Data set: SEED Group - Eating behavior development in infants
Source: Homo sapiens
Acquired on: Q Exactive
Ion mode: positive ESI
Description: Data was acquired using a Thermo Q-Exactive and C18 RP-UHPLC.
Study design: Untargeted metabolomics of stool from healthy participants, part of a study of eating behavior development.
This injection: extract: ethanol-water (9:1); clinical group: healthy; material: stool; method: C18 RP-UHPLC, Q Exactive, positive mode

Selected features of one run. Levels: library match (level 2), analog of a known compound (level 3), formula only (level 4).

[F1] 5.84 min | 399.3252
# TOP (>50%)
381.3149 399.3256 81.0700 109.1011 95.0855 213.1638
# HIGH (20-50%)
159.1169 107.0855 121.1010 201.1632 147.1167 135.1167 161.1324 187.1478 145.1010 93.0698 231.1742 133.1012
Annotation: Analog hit: 7alpha-Hydroxycholesterol | CC(C)CCCC(C)C1CCC2C3C(O)C=C4CC(O)CCC4(C)C3CCC12C | [M+H-H2O]+ | delta +13.9793 | +O -H2. That gives C27H43O2+. Reads as CH2 oxidized to a carbonyl. The link is tentative.
Fragment ions: 81.0700 = C6H9+; 93.0698 = C7H9+; 95.0855 = C7H11+; 107.0855 = C8H11+; 109.1011 = C8H13+; 121.1010 = C9H13+; 135.1167 = C10H15+; 145.1010 = C11H13+; 147.1167 = C11H15+; 159.1169 = C12H15+; 161.1324 = C12H17+; 187.1478 = C14H19+; 201.1632 = C15H21+; 213.1638 = C16H21+; 381.3149 = C27H41O+ (H2O lost); 399.3256 = C27H43O2+ (precursor)

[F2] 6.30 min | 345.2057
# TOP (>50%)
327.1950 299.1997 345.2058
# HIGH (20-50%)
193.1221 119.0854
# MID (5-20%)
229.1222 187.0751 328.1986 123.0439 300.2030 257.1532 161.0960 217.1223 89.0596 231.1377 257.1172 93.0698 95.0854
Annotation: [M+H]+ of C21H28O4. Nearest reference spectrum 11-Nor-9-carboxy-.DELTA.9-THC, CCCCCc1cc(O)c2c(c1)OC(C)(C)C1CCC(C(=O)O)=CC21; the fit is partial, so an isomer is as likely.
Fragment ions: 95.0854 = C7H11+; 119.0854 = C9H11+; 123.0439 = C7H7O2+; 161.0960 = C11H13O+; 187.0751 = C12H11O2+; 193.1221 = C12H17O2+; 217.1223 = C14H17O2+; 229.1222 = C15H17O2+; 231.1377 = C15H19O2+; 257.1172 = C16H17O3+ (C5H12O lost); 257.1532 = C17H21O2+ (C4H8O2 lost); 299.1997 = C20H27O2+ (CH2O2 lost); 327.1950 = C21H27O3+ (H2O lost); 345.2058 = C21H29O4+ (precursor)

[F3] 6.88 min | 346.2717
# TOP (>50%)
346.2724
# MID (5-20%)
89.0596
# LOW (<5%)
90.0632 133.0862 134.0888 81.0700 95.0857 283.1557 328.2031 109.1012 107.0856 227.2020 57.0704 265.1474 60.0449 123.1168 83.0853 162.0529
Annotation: Composition C20H37NNaO2+; not identified further. This ion alone may not settle the call. (p = 0.94).
Fragment ions: 57.0704 = C4H9+; 60.0449 = C2H6NO+; 81.0700 = C6H9+; 83.0853 = C6H11+; 95.0857 = C7H11+; 107.0856 = C8H11+; 109.1012 = C8H13+; 123.1168 = C9H15+; 162.0529 = C7H9NNaO2+; 346.2724 = C20H37NNaO2+ (precursor)

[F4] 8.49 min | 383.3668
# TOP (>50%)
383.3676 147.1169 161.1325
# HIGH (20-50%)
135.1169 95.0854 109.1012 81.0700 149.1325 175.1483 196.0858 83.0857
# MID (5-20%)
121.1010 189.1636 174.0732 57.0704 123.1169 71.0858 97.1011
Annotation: Composition C28H47+; not identified further. Class: Steroids and steroid derivatives. (p = 1.00).
Chance of each structure: 0.26 Campesterol, CC(C)C(C)CCC(C)C1CCC2C3CC=C4CC(O)CCC4(C)C3CCC12C as [M+H-H2O]+; 0.04 6alpha-hydroxycampestanol, CC(C)C(C)CCC(C)C1CCC2C3CC(O)C4CC(O)CCC4(C)C3CCC12C as [M+H-2H2O]+; 0.70 something else
Fragment ions: 57.0704 = C4H9+; 71.0858 = C5H11+; 81.0700 = C6H9+; 83.0857 = C6H11+; 95.0854 = C7H11+; 97.1011 = C7H13+; 109.1012 = C8H13+; 121.1010 = C9H13+; 123.1169 = C9H15+; 135.1169 = C10H15+; 147.1169 = C11H15+; 149.1325 = C11H17+; 161.1325 = C12H17+; 175.1483 = C13H19+; 189.1636 = C14H21+; 383.3676 = C28H47+ (precursor)

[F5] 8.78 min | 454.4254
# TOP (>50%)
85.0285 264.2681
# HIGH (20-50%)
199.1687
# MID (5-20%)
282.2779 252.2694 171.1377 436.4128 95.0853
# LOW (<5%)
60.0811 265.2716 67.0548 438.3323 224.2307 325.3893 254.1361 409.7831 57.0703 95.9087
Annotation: Lipid: Cer 28:1;O2 (C28H55NO3, [M+H]+).
Fragment ions: 67.0548 = C5H7+; 85.0285 = C4H5O2+; 95.0853 = C7H11+; 171.1377 = C10H19O2+; 199.1687 = C12H23O2+; 252.2694 = C17H34N+; 264.2681 = C18H34N+; 282.2779 = C18H36NO+
